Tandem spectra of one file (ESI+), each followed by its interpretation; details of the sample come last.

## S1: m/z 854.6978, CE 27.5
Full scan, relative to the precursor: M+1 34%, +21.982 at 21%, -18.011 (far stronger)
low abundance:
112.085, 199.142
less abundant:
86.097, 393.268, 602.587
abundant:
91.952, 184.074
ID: [M+H]+ of PC O-42:3, C50H96NO7P (rule-based lipid annotation). tR 17.0 min.
Annotated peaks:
86.097 C5H12N+
184.074 C5H15NO4P+
602.587 C40H76NO2+

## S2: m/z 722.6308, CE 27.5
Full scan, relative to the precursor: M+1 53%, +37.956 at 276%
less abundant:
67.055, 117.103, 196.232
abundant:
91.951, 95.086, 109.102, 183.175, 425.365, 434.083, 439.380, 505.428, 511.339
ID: Lipid: TG 41:2 (C44H80O6, [M+NH4]+). Only the total of carbons and double bonds is known. tR 17.3 min.
Annotated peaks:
67.055 C5H7+
95.086 C7H11+
109.102 C8H13+
183.175 C12H23O+
425.365 C26H49O4+
439.380 C27H51O4+
505.428 C32H57O4+

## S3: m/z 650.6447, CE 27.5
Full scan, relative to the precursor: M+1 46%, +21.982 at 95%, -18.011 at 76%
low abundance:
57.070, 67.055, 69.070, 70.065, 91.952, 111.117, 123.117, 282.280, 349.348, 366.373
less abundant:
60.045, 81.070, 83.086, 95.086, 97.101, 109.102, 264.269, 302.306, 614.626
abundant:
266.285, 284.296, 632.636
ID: C42H84NO3+; most likely C42H83NO3 as [M+H]+. No structure assigned. Class: Sphingolipids. tR 17.0 min.
Annotated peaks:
60.045 C2H6NO+
69.070 C5H9+
81.070 C6H9+
83.086 C6H11+
95.086 C7H11+
97.101 C7H13+
109.102 C8H13+
264.269 C18H34N+
266.285 C18H36N+
284.296 C18H38NO+
302.306 C18H40NO2+
366.373 C24H48NO+
614.626 C42H80NO+ (2 H2O lost)
632.636 C42H82NO2+ (H2O lost)

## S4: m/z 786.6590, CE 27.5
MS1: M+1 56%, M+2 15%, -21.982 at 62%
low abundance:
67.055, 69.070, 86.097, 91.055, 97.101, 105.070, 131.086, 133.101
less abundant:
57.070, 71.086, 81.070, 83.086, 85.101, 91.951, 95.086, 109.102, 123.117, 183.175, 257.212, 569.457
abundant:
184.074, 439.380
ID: Level 3: TG 46:5 | C49H84O6 | [M+NH4]+. Only the total of carbons and double bonds is known. tR 17.9 min.
Annotated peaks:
57.070 C4H9+
67.055 C5H7+
71.086 C5H11+
81.070 C6H9+
83.086 C6H11+
85.101 C6H13+
95.086 C7H11+
97.101 C7H13+
109.102 C8H13+
123.117 C9H15+
183.175 C12H23O+
257.212 C15H29O3+
439.380 C27H51O4+
569.457 C37H61O4+

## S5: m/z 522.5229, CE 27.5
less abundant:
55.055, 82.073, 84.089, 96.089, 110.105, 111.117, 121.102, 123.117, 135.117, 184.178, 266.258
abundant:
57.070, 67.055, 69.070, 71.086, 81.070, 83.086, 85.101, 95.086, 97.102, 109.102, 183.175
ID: The ion is C34H68NO2+. tR 17.7 min.
Annotated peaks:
55.055 C4H7+
57.070 C4H9+
67.055 C5H7+
69.070 C5H9+
71.086 C5H11+
81.070 C6H9+
83.086 C6H11+
85.101 C6H13+
95.086 C7H11+
97.102 C7H13+
109.102 C8H13+
111.117 C8H15+
121.102 C9H13+
123.117 C9H15+
135.117 C10H15+
183.175 C12H23O+

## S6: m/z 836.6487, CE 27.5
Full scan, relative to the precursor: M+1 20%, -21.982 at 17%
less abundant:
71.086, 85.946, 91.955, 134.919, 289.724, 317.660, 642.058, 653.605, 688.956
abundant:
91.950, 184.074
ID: Formula only (level 4): ion C49H91NO7P+; adduct uncertain. tR 17.2 min.
Annotated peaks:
71.086 C5H11+
184.074 C5H15NO4P+

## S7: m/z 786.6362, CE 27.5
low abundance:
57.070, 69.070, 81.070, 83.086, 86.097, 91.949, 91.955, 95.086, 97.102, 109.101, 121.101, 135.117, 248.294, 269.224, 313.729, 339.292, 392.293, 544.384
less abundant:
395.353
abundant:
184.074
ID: C45H89NO7P+; most likely C45H88NO7P as [M+H]+. No structure assigned. Class: Glycerophospholipids. tR 17.5 min.
Annotated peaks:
184.074 C5H15NO4P+
395.353 C25H47O3+

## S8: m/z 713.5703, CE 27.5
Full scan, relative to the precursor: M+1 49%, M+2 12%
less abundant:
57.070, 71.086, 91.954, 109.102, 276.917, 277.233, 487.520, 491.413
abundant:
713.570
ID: Best ion formula, uncertain: C43H78NaO6+. tR 17.1 min.
Annotated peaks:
57.070 C4H9+
71.086 C5H11+
109.102 C8H13+
491.413 C31H55O4+
713.570 C43H78NaO6+ precursor

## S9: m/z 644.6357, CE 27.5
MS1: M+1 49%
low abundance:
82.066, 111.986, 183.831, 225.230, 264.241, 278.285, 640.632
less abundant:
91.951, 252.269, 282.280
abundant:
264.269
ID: Level 3: Cer 18:1;O2/25:1 | C43H83NO3 | [M+H-H2O]+. tR 17.2 min.
Annotated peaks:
252.269 C17H34N+
264.269 C18H34N+
278.285 C19H36N+
282.280 C18H36NO+

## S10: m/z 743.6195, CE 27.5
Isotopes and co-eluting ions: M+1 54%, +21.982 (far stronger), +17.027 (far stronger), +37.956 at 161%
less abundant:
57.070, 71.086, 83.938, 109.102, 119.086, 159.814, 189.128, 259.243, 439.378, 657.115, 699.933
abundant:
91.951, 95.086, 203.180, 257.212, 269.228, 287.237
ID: C47H83O6+; most likely C47H82O6 as [M+H]+. No structure assigned. Class: Glycerolipids. tR 17.5 min.
Annotated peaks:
57.070 C4H9+
71.086 C5H11+
95.086 C7H11+
109.102 C8H13+
119.086 C9H11+
189.128 C13H17O+
203.180 C15H23+
257.212 C15H29O3+
259.243 C19H31+
269.228 C20H29+
287.237 C20H31O+
439.378 C27H51O4+

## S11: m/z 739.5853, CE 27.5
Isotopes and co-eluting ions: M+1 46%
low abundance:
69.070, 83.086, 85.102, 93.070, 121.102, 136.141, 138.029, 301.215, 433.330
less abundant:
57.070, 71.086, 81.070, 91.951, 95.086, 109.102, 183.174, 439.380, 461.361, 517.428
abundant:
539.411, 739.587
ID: C45H80NaO6+; most likely C45H80O6 as [M+Na]+. No structure assigned. Class: Glycerolipids. tR 17.1 min.
Annotated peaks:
57.070 C4H9+
69.070 C5H9+
71.086 C5H11+
81.070 C6H9+
83.086 C6H11+
85.102 C6H13+
93.070 C7H9+
95.086 C7H11+
109.102 C8H13+
121.102 C9H13+
183.174 C12H23O+
301.215 C18H30NaO2+
539.411 C33H56NaO4+
739.587 C45H80NaO6+ precursor

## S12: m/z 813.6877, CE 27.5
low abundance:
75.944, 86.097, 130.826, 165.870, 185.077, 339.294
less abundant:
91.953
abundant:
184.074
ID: C47H94N2O6P+; most likely C47H93N2O6P as [M+H]+. No structure assigned. Class: Sphingolipids. tR 17.4 min.
Annotated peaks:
86.097 C5H12N+
184.074 C5H15NO4P+

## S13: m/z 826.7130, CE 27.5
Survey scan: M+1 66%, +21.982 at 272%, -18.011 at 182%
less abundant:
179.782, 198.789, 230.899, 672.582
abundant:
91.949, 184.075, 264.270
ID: [M+H]+ of HexCer 18:1;O2/25:0, C49H95NO8 (rule-based lipid annotation). tR 17.3 min.
Annotated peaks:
264.270 C18H34N+
672.582 C39H78NO7+

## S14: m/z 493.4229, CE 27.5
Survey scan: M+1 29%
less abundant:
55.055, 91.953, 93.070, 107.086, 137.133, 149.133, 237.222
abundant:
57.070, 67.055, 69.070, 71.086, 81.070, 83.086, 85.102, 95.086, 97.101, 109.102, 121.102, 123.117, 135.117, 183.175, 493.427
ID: The ion is C31H57O4+. Class: Glycerolipids. Possibly formed in the source. tR 17.5 min.
Annotated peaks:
55.055 C4H7+
57.070 C4H9+
67.055 C5H7+
69.070 C5H9+
71.086 C5H11+
81.070 C6H9+
83.086 C6H11+
85.102 C6H13+
93.070 C7H9+
95.086 C7H11+
97.101 C7H13+
107.086 C8H11+
109.102 C8H13+
121.102 C9H13+
123.117 C9H15+
135.117 C10H15+
137.133 C10H17+
149.133 C11H17+
183.175 C12H23O+
237.222 C16H29O+
493.427 C31H57O4+ precursor

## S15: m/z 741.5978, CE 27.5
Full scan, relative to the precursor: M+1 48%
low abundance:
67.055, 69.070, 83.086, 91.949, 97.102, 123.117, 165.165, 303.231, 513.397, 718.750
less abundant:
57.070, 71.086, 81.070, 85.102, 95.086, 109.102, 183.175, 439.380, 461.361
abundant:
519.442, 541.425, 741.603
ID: Best ion formula, uncertain: C45H82NaO6+. tR 17.8 min.
Annotated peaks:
57.070 C4H9+
67.055 C5H7+
69.070 C5H9+
71.086 C5H11+
81.070 C6H9+
83.086 C6H11+
85.102 C6H13+
95.086 C7H11+
97.102 C7H13+
109.102 C8H13+
123.117 C9H15+
165.165 C12H21+
183.175 C12H23O+
513.397 C31H54NaO4+
541.425 C33H58NaO4+
741.603 C45H82NaO6+ precursor

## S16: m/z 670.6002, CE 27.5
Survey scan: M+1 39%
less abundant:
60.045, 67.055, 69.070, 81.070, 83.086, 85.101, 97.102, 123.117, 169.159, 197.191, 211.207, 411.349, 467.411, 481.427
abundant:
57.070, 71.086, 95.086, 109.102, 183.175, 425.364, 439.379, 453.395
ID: Level 3: TG 37:0 | C40H76O6 | [M+NH4]+. tR 17.1 min.
Annotated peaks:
57.070 C4H9+
60.045 C2H6NO+
67.055 C5H7+
69.070 C5H9+
71.086 C5H11+
81.070 C6H9+
83.086 C6H11+
85.101 C6H13+
95.086 C7H11+
97.102 C7H13+
109.102 C8H13+
123.117 C9H15+
169.159 C11H21O+
183.175 C12H23O+
197.191 C13H25O+
211.207 C14H27O+
411.349 C25H47O4+
425.364 C26H49O4+
439.379 C27H51O4+
453.395 C28H53O4+
467.411 C29H55O4+
481.427 C30H57O4+

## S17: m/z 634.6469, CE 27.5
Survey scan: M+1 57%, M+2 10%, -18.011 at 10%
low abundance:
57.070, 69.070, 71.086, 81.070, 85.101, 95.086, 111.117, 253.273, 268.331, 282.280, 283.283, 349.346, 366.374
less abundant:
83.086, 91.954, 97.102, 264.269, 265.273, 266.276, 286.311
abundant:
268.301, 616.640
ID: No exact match. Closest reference: Cer 42:2;O2 ([M+H-H2O]+ 630.6184), shifted by +4.0313 (+H4). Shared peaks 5, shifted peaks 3. Ion formula C42H84NO2+. The link is tentative. tR 17.7 min.
Annotated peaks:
264.269 C18H34N+
268.301 C18H38N+
282.280 C18H36NO+
286.311 C18H40NO+
616.640 C42H82NO+ (H2O lost)

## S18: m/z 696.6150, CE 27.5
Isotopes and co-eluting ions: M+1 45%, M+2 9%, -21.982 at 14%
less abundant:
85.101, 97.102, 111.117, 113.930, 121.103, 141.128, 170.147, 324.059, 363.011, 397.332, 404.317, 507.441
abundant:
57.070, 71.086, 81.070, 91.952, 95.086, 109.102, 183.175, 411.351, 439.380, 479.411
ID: Level 3: TG 39:1 | C42H78O6 | [M+NH4]+. tR 17.2 min.
Annotated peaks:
57.070 C4H9+
71.086 C5H11+
81.070 C6H9+
85.101 C6H13+
95.086 C7H11+
97.102 C7H13+
109.102 C8H13+
111.117 C8H15+
121.103 C9H13+
141.128 C9H17O+
183.175 C12H23O+
397.332 C24H45O4+
411.351 C25H47O4+
439.380 C27H51O4+
479.411 C30H55O4+
507.441 C32H59O4+

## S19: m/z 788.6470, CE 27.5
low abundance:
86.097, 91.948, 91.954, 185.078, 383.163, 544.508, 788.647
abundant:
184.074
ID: C45H91NO7P+; most likely C45H90NO7P as [M+H]+. No structure assigned. Class: Glycerophospholipids. tR 17.3 min.
Annotated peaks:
184.074 C5H15NO4P+
788.647 C45H91NO7P+ precursor

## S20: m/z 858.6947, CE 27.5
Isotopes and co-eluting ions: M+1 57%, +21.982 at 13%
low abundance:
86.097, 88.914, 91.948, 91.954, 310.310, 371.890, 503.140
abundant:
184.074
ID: [M+H]+ of PC 41:1, C49H96NO8P (rule-based lipid annotation). tR 17.5 min.
Annotated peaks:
184.074 C5H15NO4P+

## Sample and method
Organism or sample type: Mus musculus
Mass spectrometer: Thermo Q Exactive Orbitrap
Treatment: vehicle
Medium: linoleic acid-enriched diet
Material: blood plasma
Sample: diet: LA; sample source: Plasma; chromatography: Reversed phase; Thermo Acclaim C30 (150 x 2.1mm,3um)
Data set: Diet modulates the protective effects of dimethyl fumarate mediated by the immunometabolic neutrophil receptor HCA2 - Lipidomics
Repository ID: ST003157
